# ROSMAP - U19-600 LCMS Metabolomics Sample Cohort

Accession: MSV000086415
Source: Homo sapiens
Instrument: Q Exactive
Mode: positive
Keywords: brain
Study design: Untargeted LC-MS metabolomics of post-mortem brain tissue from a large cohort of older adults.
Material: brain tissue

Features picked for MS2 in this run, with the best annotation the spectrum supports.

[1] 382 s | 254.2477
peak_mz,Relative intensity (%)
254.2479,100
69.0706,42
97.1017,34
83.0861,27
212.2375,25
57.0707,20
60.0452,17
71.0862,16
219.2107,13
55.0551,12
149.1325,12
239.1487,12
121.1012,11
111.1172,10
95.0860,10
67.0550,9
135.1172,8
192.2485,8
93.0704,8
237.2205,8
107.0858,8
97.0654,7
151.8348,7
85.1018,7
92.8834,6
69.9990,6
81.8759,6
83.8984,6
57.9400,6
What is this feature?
The ion is C16H32NO+.

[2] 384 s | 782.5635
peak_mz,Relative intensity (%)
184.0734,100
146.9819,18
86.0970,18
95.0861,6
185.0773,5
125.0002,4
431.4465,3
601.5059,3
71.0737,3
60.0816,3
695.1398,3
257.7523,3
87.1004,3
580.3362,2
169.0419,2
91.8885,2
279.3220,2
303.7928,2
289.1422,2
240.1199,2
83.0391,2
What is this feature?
The ion is C42H82NNaO8P+. Class: Glycerophospholipids.

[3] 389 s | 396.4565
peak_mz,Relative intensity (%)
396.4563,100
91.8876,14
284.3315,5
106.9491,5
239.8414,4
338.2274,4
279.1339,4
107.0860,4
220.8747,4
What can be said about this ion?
No confident match or formula.

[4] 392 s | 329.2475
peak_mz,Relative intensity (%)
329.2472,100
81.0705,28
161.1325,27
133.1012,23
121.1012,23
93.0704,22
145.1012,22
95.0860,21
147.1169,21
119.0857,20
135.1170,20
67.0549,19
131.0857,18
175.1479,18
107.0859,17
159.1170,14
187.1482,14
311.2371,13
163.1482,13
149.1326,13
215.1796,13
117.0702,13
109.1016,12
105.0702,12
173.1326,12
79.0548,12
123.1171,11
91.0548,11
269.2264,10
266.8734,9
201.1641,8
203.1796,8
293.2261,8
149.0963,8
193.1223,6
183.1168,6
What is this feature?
The ion is C22H33O2+. Class: Fatty Acyls.

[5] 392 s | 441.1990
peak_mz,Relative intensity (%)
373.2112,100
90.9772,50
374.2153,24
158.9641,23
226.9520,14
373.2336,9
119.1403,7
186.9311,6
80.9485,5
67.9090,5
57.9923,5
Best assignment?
No annotation.

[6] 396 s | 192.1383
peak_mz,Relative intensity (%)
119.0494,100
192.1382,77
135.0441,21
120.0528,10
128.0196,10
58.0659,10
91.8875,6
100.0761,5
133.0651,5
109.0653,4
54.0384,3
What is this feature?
The ion is C12H18NO+.

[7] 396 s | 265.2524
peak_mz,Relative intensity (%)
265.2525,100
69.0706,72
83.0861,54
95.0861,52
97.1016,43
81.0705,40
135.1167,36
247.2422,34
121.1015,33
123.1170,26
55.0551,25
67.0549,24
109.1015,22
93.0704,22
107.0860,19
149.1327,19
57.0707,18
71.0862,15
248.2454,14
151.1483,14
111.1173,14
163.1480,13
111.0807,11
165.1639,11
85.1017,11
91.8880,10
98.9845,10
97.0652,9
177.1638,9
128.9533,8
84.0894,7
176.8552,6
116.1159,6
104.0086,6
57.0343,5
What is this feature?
C18H33O+; most likely C18H34O2 as [M+H-H2O]+. No structure assigned. Class: Fatty Acyls.

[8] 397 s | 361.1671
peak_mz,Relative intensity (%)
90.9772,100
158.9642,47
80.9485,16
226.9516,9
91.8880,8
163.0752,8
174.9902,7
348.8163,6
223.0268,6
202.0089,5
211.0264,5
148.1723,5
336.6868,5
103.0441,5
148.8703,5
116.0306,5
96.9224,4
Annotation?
Unknown.

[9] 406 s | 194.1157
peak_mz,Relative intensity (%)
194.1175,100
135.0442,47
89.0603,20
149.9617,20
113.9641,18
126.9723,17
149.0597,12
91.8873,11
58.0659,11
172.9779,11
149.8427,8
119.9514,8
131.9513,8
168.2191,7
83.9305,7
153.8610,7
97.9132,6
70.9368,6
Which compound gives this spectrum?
Not annotated.

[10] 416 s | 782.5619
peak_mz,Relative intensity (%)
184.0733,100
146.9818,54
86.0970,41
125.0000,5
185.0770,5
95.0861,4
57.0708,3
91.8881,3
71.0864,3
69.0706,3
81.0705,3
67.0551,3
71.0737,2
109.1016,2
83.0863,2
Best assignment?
No confident match or formula.

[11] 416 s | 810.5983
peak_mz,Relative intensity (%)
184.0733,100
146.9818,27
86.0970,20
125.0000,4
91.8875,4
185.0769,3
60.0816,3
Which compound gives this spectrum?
C46H85NO8P+; most likely C46H84NO8P as [M+H]+. No structure assigned.

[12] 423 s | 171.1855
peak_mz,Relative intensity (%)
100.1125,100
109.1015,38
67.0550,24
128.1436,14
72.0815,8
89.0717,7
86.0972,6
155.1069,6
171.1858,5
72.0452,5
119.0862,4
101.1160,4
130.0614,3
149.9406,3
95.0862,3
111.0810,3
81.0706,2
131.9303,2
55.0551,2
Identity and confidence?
C10H23N2+; most likely C10H22N2 as [M+H]+. No structure assigned.

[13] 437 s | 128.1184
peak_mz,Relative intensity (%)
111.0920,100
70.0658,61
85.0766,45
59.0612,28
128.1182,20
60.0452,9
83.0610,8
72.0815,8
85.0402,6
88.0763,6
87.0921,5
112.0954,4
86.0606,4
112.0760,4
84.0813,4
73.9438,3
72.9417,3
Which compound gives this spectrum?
The ion is C6H14N3+.
Chance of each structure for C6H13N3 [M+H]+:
- 2-(2-methyl-4,5-dihydroimidazol-1-yl)ethanamine, CC1=NCCN1CCN (10%)
- something else (90%)

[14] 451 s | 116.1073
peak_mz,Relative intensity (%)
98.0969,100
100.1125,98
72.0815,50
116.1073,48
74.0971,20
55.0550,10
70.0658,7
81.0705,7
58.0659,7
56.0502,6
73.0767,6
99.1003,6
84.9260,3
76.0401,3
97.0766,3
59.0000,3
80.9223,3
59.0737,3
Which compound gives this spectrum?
The ion is C6H14NO+. Class: Organooxygen compounds.

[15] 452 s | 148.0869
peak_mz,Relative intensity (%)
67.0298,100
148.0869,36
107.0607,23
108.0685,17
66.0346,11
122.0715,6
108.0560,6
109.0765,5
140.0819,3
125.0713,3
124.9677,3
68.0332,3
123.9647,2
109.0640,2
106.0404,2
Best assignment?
The ion is C8H10N3+.
Chance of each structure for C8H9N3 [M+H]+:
- 5,7-dimethylimidazo[1,2-a]pyrimidine, Cc1cc(C)n2ccnc2n1 (10%)
- something else (90%)

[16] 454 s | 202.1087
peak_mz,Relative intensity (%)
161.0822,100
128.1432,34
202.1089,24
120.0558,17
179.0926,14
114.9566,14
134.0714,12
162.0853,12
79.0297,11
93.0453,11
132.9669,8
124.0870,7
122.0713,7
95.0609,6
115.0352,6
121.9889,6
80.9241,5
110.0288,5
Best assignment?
The ion is C10H12N5+.

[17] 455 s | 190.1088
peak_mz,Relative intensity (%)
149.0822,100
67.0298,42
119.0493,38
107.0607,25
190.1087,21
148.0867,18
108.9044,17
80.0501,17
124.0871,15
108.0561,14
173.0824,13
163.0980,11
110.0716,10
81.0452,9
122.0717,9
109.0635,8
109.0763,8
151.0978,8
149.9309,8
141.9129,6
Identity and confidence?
The ion is C9H12N5+.

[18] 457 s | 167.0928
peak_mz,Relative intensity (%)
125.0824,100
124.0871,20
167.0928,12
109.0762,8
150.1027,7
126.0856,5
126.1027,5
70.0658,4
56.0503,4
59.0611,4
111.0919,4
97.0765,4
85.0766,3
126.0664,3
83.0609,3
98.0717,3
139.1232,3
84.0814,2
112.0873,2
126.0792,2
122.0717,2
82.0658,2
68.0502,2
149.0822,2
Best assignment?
The ion is C7H11N4O+. Class: Organonitrogen compounds.
